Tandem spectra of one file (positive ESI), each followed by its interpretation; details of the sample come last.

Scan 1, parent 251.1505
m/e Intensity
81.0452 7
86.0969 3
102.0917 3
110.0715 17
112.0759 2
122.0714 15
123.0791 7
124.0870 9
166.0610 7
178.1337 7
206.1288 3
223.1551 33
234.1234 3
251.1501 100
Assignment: Tentative composition C12H19N4O2+. (p = 0.51). Eluted at 50 s.
Peak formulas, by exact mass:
  81.0452 C4H5N2+
  86.0969 C5H12N+
  102.0917 C5H12NO+
  110.0715 C5H8N3+
  122.0714 C6H8N3+
  123.0791 C6H9N3+•
  124.0870 C6H10N3+
  166.0610 C7H8N3O2+
  178.1337 C10H16N3+
  206.1288 C11H16N3O+
  223.1551 C11H19N4O+
  234.1234 C12H16N3O2+
  251.1501 precursor
Structure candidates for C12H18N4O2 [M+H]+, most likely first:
  CC(=CCCO)N(C=O)Cc1cnc(C)nc1N: 20%
  Cyclo(histidyl-leucyl), CC(C)CC1NC(=O)C(Cc2cnc[nH]2)NC1=O: 12%
  not listed: 68%

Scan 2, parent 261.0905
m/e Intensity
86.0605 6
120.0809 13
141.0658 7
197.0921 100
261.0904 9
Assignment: Ion formula C10H17N2O4S+; adduct and structure open. Likely class: Carboxylic acids and derivatives. (p = 1.00). Eluted at 57 s.
Peak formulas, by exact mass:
  86.0605 C4H8NO+
  120.0809 C8H10N+
  141.0658 C6H9N2O2+
  197.0921 C9H13N2O3+
  261.0904 precursor

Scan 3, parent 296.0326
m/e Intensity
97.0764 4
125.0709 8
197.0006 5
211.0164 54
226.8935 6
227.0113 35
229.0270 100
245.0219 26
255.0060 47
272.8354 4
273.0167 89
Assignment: Not annotated. Eluted at 62 s.

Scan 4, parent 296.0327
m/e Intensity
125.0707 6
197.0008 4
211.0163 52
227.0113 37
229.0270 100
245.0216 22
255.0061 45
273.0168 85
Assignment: Unassigned. Eluted at 67 s.

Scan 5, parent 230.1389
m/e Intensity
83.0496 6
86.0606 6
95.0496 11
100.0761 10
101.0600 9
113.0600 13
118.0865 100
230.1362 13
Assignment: Ion formula C11H20NO4+; adduct and structure open. (p = 1.00). Eluted at 73 s.
Peak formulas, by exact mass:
  83.0496 C5H7O+
  86.0606 C4H8NO+
  95.0496 C6H7O+
  100.0761 C5H10NO+
  101.0600 C5H9O2+
  113.0600 C6H9O2+
  118.0865 C5H12NO2+
  230.1362 precursor

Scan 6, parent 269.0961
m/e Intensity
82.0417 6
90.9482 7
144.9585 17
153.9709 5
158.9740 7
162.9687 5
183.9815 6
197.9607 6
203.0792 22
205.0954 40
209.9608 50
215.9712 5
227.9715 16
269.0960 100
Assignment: No annotation. Eluted at 82 s.

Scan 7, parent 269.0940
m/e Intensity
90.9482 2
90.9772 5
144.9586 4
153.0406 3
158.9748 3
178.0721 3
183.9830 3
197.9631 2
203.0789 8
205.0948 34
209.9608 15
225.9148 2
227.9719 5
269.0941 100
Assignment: Not annotated. Eluted at 84 s.

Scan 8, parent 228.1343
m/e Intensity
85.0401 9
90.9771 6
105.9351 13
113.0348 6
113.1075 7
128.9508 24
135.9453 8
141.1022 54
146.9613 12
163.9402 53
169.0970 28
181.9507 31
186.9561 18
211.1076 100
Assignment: Ion C10H18N3O3+, likely [M+H]+ of C10H17N3O3; structure open. Likely class: Carboxylic acids and derivatives. (p = 0.95). Eluted at 94 s.
Peak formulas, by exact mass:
  85.0401 C3H5N2O+
  113.0348 C4H5N2O2+
  113.1075 C6H13N2+
  141.1022 C7H13N2O+
  169.0970 C8H13N2O2+
  211.1076 C10H15N2O3+
Structure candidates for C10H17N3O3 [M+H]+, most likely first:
  CC(C)CC1NC(=O)C(CC(N)=O)NC1=O: 22%
  Cordycedipeptide A, CCC(C)C1NC(=O)C(CC(N)=O)NC1=O: 9%
  not listed: 69%

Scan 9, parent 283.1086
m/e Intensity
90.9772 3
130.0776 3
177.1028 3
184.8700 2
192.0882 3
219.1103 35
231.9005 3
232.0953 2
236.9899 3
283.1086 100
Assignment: Ion C11H20N2NaO3S+, likely [M+Na]+ of C11H20N2O3S; structure open. (p = 0.95). Eluted at 139 s.
Peak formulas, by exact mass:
  177.1028 C10H13N2O+
  219.1103 C10H16N2NaO2+
  283.1086 precursor

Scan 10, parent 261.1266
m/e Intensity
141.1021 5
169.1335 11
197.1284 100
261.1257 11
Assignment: Ion C11H21N2O3S+, likely [M+H]+ of C11H20N2O3S; structure open. Likely class: Carboxylic acids and derivatives. (p = 0.96). Eluted at 153 s.
Peak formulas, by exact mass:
  141.1021 C7H13N2O+
  169.1335 C9H17N2O+
  197.1284 C10H17N2O2+
  261.1257 precursor

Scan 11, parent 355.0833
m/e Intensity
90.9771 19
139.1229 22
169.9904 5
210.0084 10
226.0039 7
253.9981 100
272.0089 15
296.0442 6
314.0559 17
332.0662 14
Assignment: Not annotated. Eluted at 159 s.

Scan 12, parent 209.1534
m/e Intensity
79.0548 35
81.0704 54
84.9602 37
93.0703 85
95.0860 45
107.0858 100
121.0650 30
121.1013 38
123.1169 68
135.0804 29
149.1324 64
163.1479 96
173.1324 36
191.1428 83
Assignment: Ion formula C13H21O2+; adduct and structure open. (p = 1.00). Eluted at 159 s.
Peak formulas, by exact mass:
  79.0548 C6H7+
  81.0704 C6H9+
  93.0703 C7H9+
  95.0860 C7H11+
  107.0858 C8H11+
  121.0650 C8H9O+
  121.1013 C9H13+
  123.1169 C9H15+
  135.0804 C9H11O+
  149.1324 C11H17+
  163.1479 C12H19+
  173.1324 C13H17+
  191.1428 C13H19O+

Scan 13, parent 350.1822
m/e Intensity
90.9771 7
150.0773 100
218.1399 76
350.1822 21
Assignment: Ion C16H24N5O4+, likely [M+H]+ of C16H23N5O4; structure open. Likely class: Purine nucleosides. (p = 0.98). Eluted at 160 s.
Peak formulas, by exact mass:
  150.0773 C6H8N5+
  218.1399 C11H16N5+
  350.1822 precursor
Structure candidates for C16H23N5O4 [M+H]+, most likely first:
  CC(C)=CCN(C)c1ncnc2c1ncn2C1OC(CO)C(O)C1O (in silico): 19%
  not listed: 81%

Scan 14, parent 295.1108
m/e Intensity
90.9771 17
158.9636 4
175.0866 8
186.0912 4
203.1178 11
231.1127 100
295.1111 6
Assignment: Ion C14H19N2O3S+, likely [M+H]+ of C14H18N2O3S; structure open. Likely class: Carboxylic acids and derivatives. (p = 0.91). Eluted at 165 s.
Peak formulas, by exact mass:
  175.0866 C10H11N2O+
  186.0912 C12H12NO+
  203.1178 C12H15N2O+
  231.1127 C13H15N2O2+
  295.1111 precursor

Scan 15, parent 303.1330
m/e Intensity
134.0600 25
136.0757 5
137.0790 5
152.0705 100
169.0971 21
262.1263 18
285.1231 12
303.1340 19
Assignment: Ion formula C16H19N2O4+; adduct and structure open. (p = 0.97). Eluted at 166 s.
Peak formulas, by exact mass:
  134.0600 C8H8NO+
  136.0757 C8H10NO+
  152.0705 C8H10NO2+
  169.0971 C8H13N2O2+
  285.1231 C16H17N2O3+
  303.1340 precursor

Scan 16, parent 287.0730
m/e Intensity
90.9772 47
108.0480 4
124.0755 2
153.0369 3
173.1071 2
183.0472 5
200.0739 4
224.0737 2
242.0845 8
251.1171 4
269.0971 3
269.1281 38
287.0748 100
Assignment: Unknown. Eluted at 168 s.

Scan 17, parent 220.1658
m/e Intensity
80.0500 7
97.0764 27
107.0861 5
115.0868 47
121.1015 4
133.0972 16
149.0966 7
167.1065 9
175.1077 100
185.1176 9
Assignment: Ion formula C9H22N3O3+; adduct and structure open. (p = 1.00). Eluted at 170 s.
Peak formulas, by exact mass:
  80.0500 C5H6N+
  97.0764 C5H9N2+
  107.0861 C8H11+
  115.0868 C5H11N2O+
  133.0972 C5H13N2O2+
  175.1077 C7H15N2O3+

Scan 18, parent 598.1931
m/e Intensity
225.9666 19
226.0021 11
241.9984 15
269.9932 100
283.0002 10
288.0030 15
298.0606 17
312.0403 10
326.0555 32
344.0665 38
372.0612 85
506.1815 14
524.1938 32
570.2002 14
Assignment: Unassigned. Eluted at 173 s.

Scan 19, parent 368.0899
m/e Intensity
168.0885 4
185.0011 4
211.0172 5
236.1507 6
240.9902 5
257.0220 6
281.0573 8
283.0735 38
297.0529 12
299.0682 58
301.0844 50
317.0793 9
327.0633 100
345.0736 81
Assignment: No annotation. Eluted at 174 s.

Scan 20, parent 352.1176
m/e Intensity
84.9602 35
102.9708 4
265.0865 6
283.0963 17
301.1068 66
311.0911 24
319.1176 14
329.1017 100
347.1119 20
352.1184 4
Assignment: Unassigned. Eluted at 177 s.

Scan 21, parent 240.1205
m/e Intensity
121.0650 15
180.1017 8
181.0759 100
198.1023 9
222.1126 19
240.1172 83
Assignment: No confident match or formula. Eluted at 179 s.

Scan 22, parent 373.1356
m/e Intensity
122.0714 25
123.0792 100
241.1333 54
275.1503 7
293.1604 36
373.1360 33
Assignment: No confident match or formula. Eluted at 180 s.

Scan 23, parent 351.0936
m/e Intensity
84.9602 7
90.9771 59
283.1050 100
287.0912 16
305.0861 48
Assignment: No annotation. Eluted at 184 s.

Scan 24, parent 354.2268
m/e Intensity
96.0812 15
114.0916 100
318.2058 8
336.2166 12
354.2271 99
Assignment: Ion C19H32NO5+, likely [M+H]+ of C19H31NO5; structure open. (p = 0.73). Eluted at 185 s.
Peak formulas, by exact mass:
  96.0812 C6H10N+
  114.0916 C6H12NO+
  318.2058 C19H28NO3+
  336.2166 C19H30NO4+
  354.2271 precursor

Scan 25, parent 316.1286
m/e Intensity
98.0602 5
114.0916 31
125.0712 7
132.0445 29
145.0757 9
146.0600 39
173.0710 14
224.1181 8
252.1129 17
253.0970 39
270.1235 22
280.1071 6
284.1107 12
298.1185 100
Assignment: Ion C16H18N3O4+, likely [M+H]+ of C16H17N3O4; structure open. (p = 0.97). Eluted at 187 s.
Peak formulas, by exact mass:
  98.0602 C5H8NO+
  114.0916 C6H12NO+
  125.0712 C6H9N2O+
  132.0445 C8H6NO+
  145.0757 C9H9N2+
  146.0600 C9H8NO+
  173.0710 C10H9N2O+
  224.1181 C14H14N3+
  252.1129 C15H14N3O+
  253.0970 C15H13N2O2+
  270.1235 C15H16N3O2+
  280.1071 C16H14N3O2+
  298.1185 C16H16N3O3+
Structure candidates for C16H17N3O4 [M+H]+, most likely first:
  Asperochramide D, O=C1NC(CC2(O)C(=O)Nc3ccccc32)C(=O)N2CCCC12: 34%
  O=C1C2CC3(O)c4cccc(O)c4NC3N2C(=O)C2CCCN12 (in silico): 3%
  not listed: 63%

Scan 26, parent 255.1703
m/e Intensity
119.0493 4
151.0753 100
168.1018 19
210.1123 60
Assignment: Ion C13H23N2O3+, likely [M+NH4]+ of C13H19NO3; structure open. (p = 0.86). Eluted at 187 s.
Peak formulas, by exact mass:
  119.0493 C8H7O+
  151.0753 C9H11O2+
  168.1018 C9H14NO2+
  210.1123 C11H16NO3+
Structure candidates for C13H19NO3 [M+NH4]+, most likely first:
  CCCC(=O)NCCc1ccc(O)c(OC)c1 (in silico): 15%
  COc1cc(CCNC(=O)C(C)C)ccc1O (in silico): 6%
  not listed: 79%

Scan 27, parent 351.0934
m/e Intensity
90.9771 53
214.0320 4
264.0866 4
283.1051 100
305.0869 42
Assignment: Not annotated. Eluted at 190 s.

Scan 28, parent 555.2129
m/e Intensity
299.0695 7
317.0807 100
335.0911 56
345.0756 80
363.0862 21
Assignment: Not annotated. Eluted at 199 s.

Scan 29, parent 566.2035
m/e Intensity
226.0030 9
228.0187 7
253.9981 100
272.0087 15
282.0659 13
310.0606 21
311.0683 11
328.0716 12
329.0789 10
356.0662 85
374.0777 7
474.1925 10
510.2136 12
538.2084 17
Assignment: Unassigned. Eluted at 201 s.

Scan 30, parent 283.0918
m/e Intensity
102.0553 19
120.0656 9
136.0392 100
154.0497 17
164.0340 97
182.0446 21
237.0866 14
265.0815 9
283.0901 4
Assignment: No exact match. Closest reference: methyl 2-[(3-formamido-2-hydroxybenzoyl)amino]-3-hydroxybutanoate, COC(=O)C(NC(=O)c1cccc(NC=O)c1O)C(C)O ([M+H]+ 297.1081), shifted by -14.0157 (-CH2). (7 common, 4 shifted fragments) Likely C12H14N2O6, observed as [M+H]+. Treat the relationship as a lead only. Eluted at 202 s.
Peak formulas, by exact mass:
  102.0553 C4H8NO2+
  120.0656 C4H10NO3+
  136.0392 C7H6NO2+
  154.0497 C7H8NO3+
  164.0340 C8H6NO3+
  182.0446 C8H8NO4+
  237.0866 C11H13N2O4+
  265.0815 C12H13N2O5+
  283.0901 precursor

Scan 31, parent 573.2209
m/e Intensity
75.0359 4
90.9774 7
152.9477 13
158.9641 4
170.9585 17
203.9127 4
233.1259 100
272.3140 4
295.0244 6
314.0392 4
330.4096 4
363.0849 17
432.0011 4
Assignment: No annotation. Eluted at 205 s.

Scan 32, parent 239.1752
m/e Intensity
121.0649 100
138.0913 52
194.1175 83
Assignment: Ion C13H23N2O2+, likely [M+NH4]+ of C13H19NO2; structure open. (p = 0.87). Eluted at 205 s.
Peak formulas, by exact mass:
  121.0649 C8H9O+
  138.0913 C8H12NO+
  194.1175 C11H16NO2+
Structure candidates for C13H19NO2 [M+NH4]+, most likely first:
  CCC(C)C(=O)NCCc1ccc(O)cc1: 13%
  C5:0 Tyramine, CCCCC(=O)NCCc1ccc(O)cc1: 8%
  N-[2-(4-hydroxyphenyl)ethyl]-3-methylbutanamide, CC(C)CC(=O)NCCc1ccc(O)cc1: 6%
  not listed: 73%

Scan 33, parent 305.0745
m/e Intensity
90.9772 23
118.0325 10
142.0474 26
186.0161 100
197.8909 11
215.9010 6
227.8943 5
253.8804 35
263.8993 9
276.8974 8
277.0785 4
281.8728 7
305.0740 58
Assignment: Ion C12H14N2NaO6+, likely [M+Na]+ of C12H14N2O6; structure open. (p = 0.96). Eluted at 206 s.
Peak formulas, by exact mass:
  142.0474 C4H9NNaO3+
  186.0161 C8H5NNaO3+
  277.0785 C11H14N2NaO5+
  305.0740 precursor
Structure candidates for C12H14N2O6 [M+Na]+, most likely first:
  N-(3-formamido-2-hydroxybenzoyl)-l-threonine, CC(O)C(NC(=O)c1cccc(NC=O)c1O)C(=O)O: 40%
  COC(=O)C(CO)NC(=O)c1cccc(NC=O)c1O: 9%
  not listed: 51%

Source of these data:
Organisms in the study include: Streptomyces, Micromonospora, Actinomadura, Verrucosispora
Mass spectrometer: Q Exactive
This injection: material: bacterial culture crude extract; extract: ethyl acetate; strain: PTE-040; method: Q Exactive, C18, positive mode; time: 7 days; medium: medium A1
Study: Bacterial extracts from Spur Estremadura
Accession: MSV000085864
